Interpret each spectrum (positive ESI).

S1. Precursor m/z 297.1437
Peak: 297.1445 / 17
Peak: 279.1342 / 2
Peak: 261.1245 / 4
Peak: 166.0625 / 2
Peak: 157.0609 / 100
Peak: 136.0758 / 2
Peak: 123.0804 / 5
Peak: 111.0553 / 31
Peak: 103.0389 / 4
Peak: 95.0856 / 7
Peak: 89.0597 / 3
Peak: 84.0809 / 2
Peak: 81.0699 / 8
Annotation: Likely formula C14H20N2O5 ([M+H]+, ion C14H21N2O5+). Class: Carboxylic acids and derivatives. Observed at 166 s.
Peak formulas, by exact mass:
  81.0699 C6H9+
  95.0856 C7H11+
  103.0389 C4H7O3+ (loss of C10H14N2O2)
  111.0553 C5H7N2O+ (loss of C9H14O4)
  123.0804 C8H11O+ (loss of C6H10N2O4)
  157.0609 C6H9N2O3+ (loss of C8H12O2)
  297.1445 precursor

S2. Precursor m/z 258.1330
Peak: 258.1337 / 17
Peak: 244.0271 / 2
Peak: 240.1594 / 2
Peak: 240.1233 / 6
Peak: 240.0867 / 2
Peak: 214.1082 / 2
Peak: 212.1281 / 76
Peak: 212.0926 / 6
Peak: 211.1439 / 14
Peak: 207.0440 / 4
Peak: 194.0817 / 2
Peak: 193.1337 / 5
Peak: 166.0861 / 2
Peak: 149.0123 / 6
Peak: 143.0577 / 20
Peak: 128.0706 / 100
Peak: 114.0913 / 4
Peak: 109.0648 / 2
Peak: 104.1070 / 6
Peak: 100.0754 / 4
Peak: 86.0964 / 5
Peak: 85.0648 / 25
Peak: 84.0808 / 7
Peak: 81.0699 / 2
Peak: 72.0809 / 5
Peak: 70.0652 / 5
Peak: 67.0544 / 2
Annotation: Likely formula C12H19NO5 ([M+H]+, ion C12H20NO5+). Observed at 161 s.
Peak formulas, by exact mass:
  70.0652 C4H8N+ (loss of C8H12O5)
  72.0809 C4H10N+ (loss of C8H10O5)
  84.0808 C5H10N+ (loss of C7H10O5)
  85.0648 C5H9O+ (loss of C7H11NO4)
  86.0964 C5H12N+ (loss of C7H8O5)
  104.1070 C5H14NO+ (loss of C7H6O4)
  114.0913 C6H12NO+ (loss of C6H8O4)
  128.0706 C6H10NO2+ (loss of C6H10O3)
  212.0926 C10H14NO4+ (loss of C2H6O)
  212.1281 C11H18NO3+ (loss of CH2O2)
  240.1233 C12H18NO4+ (loss of H2O)
  258.1337 precursor

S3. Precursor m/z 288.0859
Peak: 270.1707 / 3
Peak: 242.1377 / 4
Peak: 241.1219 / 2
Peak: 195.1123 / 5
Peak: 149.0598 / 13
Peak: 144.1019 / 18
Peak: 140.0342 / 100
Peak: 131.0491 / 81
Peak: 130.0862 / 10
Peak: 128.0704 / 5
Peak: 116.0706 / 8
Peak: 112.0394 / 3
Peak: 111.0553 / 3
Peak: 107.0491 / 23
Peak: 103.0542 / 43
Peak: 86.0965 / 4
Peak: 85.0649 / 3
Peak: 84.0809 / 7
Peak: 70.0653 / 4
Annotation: Likely formula C15H13NO5 ([M+H]+, ion C15H14NO5+). Observed at 166 s.
Possible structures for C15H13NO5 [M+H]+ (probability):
  O=C(OC(Cc1ccccc1)C(=O)O)c1cccnc1O (in silico) 17%
  O=C(O)c1ccc(=O)n(C(Cc2ccccc2)C(=O)O)c1 10%
  other 73%
Peak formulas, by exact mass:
  70.0653 C4H8N+
  103.0542 C8H7+ (loss of C7H7NO5)
  107.0491 C7H7O+ (loss of C8H7NO4)
  131.0491 C9H7O+ (loss of C6H7NO4)
  140.0342 C6H6NO3+ (loss of C9H8O2)
  149.0598 C9H9O2+ (loss of C6H5NO3)

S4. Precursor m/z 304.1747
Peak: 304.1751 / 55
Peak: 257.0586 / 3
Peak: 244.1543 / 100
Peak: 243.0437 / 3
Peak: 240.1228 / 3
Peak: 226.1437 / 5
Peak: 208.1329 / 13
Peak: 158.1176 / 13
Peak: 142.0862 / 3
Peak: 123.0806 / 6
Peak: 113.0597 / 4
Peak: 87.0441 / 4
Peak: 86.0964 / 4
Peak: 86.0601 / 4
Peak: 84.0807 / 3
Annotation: Likely formula C14H25NO6 ([M+H]+, ion C14H26NO6+). Observed at 164 s.
Possible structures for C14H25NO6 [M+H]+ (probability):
  CC(=O)OC(C)CC(=O)NC1C(C)OC(CO)C(O)C1C 18%
  other 82%
Peak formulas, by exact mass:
  86.0964 C5H12N+
  113.0597 C6H9O2+ (loss of C8H17NO4)
  123.0806 C8H11O+ (loss of C6H15NO5)
  158.1176 C8H16NO2+ (loss of C6H10O4)
  208.1329 C12H18NO2+ (loss of C2H8O4)
  226.1437 C12H20NO3+ (loss of C2H6O3)
  244.1543 C12H22NO4+ (loss of C2H4O2)
  304.1751 precursor

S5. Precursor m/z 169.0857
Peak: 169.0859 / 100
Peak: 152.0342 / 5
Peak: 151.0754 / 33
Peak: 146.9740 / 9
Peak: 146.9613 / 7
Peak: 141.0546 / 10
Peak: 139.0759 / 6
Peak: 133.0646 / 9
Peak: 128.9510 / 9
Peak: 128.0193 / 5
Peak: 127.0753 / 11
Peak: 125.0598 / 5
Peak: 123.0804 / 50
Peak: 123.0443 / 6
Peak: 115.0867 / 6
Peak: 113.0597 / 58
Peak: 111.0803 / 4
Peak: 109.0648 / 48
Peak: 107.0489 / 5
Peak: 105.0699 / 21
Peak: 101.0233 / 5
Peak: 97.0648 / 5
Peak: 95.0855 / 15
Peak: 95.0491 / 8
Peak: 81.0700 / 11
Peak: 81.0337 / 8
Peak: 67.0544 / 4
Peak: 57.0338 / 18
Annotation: Composition C9H13O3+; not identified further. Observed at 160 s.
Peak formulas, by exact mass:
  57.0338 C3H5O+ (loss of C6H8O2)
  67.0544 C5H7+ (loss of C4H6O3)
  81.0337 C5H5O+ (loss of C4H8O2)
  81.0700 C6H9+ (loss of C3H4O3)
  95.0491 C6H7O+ (loss of C3H6O2)
  95.0855 C7H11+ (loss of C2H2O3)
  97.0648 C6H9O+ (loss of C3H4O2)
  101.0233 C4H5O3+ (loss of C5H8)
  105.0699 C8H9+ (loss of CH2O2 + H2O)
  107.0489 C7H7O+ (loss of C2H6O2)
  109.0648 C7H9O+ (loss of C2H4O2)
  111.0803 C7H11O+ (loss of C2H2O2)
  113.0597 C6H9O2+ (loss of C3H4O)
  123.0443 C7H7O2+ (loss of C2H6O)
  123.0804 C8H11O+ (loss of CH2O2)
  125.0598 C7H9O2+ (loss of C2H4O)
  127.0753 C7H11O2+ (loss of C2H2O)
  133.0646 C9H9O+ (loss of 2 H2O)
  139.0759 C8H11O2+ (loss of CH2O)
  141.0546 C7H9O3+ (loss of C2H4)
  151.0754 C9H11O2+ (loss of H2O)
  169.0859 precursor

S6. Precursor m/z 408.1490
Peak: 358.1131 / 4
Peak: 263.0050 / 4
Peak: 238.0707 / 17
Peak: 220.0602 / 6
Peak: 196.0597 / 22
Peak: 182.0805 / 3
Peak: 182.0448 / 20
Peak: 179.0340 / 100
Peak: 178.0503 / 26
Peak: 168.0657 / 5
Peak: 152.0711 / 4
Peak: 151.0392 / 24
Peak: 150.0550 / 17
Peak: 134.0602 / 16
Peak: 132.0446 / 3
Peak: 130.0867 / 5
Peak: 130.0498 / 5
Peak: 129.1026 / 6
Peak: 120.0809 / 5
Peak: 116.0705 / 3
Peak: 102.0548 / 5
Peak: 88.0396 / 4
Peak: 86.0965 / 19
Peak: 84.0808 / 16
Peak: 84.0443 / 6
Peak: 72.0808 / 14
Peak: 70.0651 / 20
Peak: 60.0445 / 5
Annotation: Composition C16H26NO11+; not identified further. Class: Organooxygen compounds. Observed at 157 s.
Peak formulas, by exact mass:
  60.0445 C2H6NO+
  70.0651 C4H8N+
  72.0808 C4H10N+
  84.0443 C4H6NO+
  84.0808 C5H10N+
  86.0965 C5H12N+
  88.0396 C3H6NO2+
  102.0548 C4H8NO2+
  120.0809 C8H10N+
  130.0498 C5H8NO3+
  130.0867 C6H12NO2+
  134.0602 C8H8NO+
  150.0550 C8H8NO2+
  151.0392 C8H7O3+
  168.0657 C8H10NO3+
  178.0503 C9H8NO3+
  179.0340 C9H7O4+
  182.0448 C8H8NO4+
  196.0597 C9H10NO4+
  220.0602 C11H10NO4+ (loss of C5H16O7)

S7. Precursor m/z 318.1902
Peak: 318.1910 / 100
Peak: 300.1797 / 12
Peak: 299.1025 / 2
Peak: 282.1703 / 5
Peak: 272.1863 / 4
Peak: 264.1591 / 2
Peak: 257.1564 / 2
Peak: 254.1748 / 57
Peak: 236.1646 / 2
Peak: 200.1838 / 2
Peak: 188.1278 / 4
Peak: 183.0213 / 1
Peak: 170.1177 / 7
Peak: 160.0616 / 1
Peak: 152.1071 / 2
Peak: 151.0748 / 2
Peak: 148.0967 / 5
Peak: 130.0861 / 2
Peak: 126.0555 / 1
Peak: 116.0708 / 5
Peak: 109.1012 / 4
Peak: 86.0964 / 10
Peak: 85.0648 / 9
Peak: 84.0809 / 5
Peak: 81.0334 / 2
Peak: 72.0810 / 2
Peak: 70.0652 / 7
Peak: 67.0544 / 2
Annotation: Likely formula C15H27NO6 ([M+H]+, ion C15H28NO6+). Observed at 164 s.
Peak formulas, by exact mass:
  70.0652 C4H8N+
  84.0809 C5H10N+
  85.0648 C5H9O+
  86.0964 C5H12N+
  109.1012 C8H13+
  116.0708 C5H10NO2+
  148.0967 C6H14NO3+ (loss of C9H14O3)
  170.1177 C9H16NO2+ (loss of C6H12O4)
  188.1278 C9H18NO3+ (loss of C6H10O3)
  254.1748 C14H24NO3+ (loss of CH2O2 + H2O)
  264.1591 C15H22NO3+ (loss of 3 H2O)
  272.1863 C14H26NO4+ (loss of CH2O2)
  282.1703 C15H24NO4+ (loss of 2 H2O)
  300.1797 C15H26NO5+ (loss of H2O)
  318.1910 precursor

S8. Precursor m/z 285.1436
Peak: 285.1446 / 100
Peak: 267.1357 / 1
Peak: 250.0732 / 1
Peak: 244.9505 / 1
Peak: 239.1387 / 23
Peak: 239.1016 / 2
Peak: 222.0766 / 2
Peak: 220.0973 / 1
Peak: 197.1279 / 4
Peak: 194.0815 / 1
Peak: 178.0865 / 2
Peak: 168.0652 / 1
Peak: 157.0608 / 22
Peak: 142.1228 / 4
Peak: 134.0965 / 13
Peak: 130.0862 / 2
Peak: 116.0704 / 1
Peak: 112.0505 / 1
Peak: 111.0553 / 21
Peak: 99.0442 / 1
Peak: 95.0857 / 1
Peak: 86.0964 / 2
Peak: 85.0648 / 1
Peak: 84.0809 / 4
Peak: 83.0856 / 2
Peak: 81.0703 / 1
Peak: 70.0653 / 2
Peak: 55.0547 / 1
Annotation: Best ion formula, uncertain: C13H21N2O5+. Observed at 168 s.
Peak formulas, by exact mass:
  70.0653 C4H8N+
  81.0703 C6H9+
  83.0856 C6H11+
  84.0809 C5H10N+
  85.0648 C5H9O+
  86.0964 C5H12N+ (loss of C8H9NO5)
  95.0857 C7H11+ (loss of C6H10N2O5)
  111.0553 C5H7N2O+ (loss of C8H14O4)
  130.0862 C6H12NO2+ (loss of C7H9NO3)
  134.0965 C9H12N+ (loss of C4H9NO5)
  142.1228 C8H16NO+ (loss of C5H5NO4)
  157.0608 C6H9N2O3+ (loss of C7H12O2)
  178.0865 C10H12NO2+ (loss of C3H9NO3)
  197.1279 C10H17N2O2+ (loss of C3H4O3)
  222.0766 C11H12NO4+ (loss of C2H9NO)
  239.1016 C11H15N2O4+ (loss of C2H6O)
  239.1387 C12H19N2O3+ (loss of CH2O2)
  285.1446 precursor

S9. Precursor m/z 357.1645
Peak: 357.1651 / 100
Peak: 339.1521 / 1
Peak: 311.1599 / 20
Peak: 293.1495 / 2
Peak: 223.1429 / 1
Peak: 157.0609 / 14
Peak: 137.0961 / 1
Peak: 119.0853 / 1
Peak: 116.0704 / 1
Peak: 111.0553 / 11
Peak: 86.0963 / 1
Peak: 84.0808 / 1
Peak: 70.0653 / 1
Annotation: Composition C16H25N2O7+; not identified further. Observed at 166 s.
Peak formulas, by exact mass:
  84.0808 C5H10N+
  111.0553 C5H7N2O+
  157.0609 C6H9N2O3+
  293.1495 C15H21N2O4+ (loss of CH2O2 + H2O)
  311.1599 C15H23N2O5+ (loss of CH2O2)
  357.1651 precursor

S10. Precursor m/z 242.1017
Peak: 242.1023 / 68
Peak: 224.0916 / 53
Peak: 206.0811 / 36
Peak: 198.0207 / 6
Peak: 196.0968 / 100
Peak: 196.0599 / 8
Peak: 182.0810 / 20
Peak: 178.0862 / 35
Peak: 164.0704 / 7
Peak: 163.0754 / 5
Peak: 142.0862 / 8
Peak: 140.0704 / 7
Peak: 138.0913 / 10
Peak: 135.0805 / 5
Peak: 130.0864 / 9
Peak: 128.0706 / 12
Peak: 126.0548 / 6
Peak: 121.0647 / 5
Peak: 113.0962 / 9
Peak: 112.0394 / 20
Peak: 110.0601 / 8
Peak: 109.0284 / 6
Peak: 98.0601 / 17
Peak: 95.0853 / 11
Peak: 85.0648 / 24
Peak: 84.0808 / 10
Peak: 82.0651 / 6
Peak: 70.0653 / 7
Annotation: Likely formula C11H15NO5 ([M+H]+, ion C11H16NO5+). Observed at 157 s.
Peak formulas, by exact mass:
  70.0653 C4H8N+ (loss of C7H8O5)
  82.0651 C5H8N+ (loss of C6H8O5)
  84.0808 C5H10N+ (loss of C6H6O5)
  85.0648 C5H9O+ (loss of C6H7NO4)
  95.0853 C7H11+ (loss of C4H5NO5)
  98.0601 C5H8NO+ (loss of C6H8O4)
  109.0284 C6H5O2+ (loss of C5H11NO3)
  110.0601 C6H8NO+ (loss of C5H8O4)
  112.0394 C5H6NO2+ (loss of C6H10O3)
  113.0962 C7H13O+ (loss of C4H3NO4)
  121.0647 C8H9O+ (loss of C3H7NO4)
  126.0548 C6H8NO2+ (loss of C5H8O3)
  128.0706 C6H10NO2+ (loss of C5H6O3)
  130.0864 C6H12NO2+ (loss of C5H4O3)
  135.0805 C9H11O+ (loss of C2H5NO4)
  138.0913 C8H12NO+ (loss of C3H4O4)
  140.0704 C7H10NO2+ (loss of C4H6O3)
  142.0862 C7H12NO2+ (loss of C4H4O3)
  163.0754 C10H11O2+ (loss of CH5NO3)
  164.0704 C9H10NO2+ (loss of C2H6O3)
  178.0862 C10H12NO2+ (loss of CH2O2 + H2O)
  182.0810 C9H12NO3+ (loss of C2H4O2)
  196.0599 C9H10NO4+ (loss of C2H6O)
  196.0968 C10H14NO3+ (loss of CH2O2)
  206.0811 C11H12NO3+ (loss of 2 H2O)
  224.0916 C11H14NO4+ (loss of H2O)
  242.1023 precursor

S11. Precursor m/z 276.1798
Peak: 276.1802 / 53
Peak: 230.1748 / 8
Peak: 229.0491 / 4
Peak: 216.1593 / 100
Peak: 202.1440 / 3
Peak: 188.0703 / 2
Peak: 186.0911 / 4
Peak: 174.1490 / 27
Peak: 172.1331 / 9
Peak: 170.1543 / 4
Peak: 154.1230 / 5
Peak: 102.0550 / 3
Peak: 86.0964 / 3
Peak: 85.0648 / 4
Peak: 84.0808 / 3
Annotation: Likely formula C13H25NO5 ([M+H]+, ion C13H26NO5+). Observed at 167 s.
Peak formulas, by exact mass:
  85.0648 C5H9O+ (loss of C8H17NO4)
  154.1230 C9H16NO+ (loss of C4H10O4)
  170.1543 C10H20NO+ (loss of C3H6O4)
  172.1331 C9H18NO2+ (loss of C4H8O3)
  174.1490 C9H20NO2+ (loss of C4H6O3)
  216.1593 C11H22NO3+ (loss of C2H4O2)
  230.1748 C12H24NO3+ (loss of CH2O2)
  276.1802 precursor

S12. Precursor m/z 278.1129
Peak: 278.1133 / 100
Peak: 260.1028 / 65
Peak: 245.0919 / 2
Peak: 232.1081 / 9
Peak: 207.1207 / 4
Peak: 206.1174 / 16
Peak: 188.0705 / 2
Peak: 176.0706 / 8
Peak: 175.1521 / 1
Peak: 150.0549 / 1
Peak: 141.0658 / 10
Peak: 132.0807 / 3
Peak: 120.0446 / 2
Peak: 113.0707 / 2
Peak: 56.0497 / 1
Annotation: Likely formula C13H15N3O4 ([M+H]+, ion C13H16N3O4+). Observed at 165 s.
Peak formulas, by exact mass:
  132.0807 C9H10N+ (loss of C4H6N2O4)
  141.0658 C6H9N2O2+ (loss of C7H7NO2)
  176.0706 C10H10NO2+ (loss of C3H6N2O2)
  206.1174 C12H16NO2+ (loss of CN2O2)
  232.1081 C12H14N3O2+ (loss of CH2O2)
  260.1028 C13H14N3O3+ (loss of H2O)
  278.1133 precursor

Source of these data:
Source: Gorilla gorilla
Instrument: Q Exactive
Extract: 50% methanol
Method: LC-MS/MS, Q Exactive, DDA
Material: feces
Study: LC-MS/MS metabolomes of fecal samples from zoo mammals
Keywords: Feces
Accession: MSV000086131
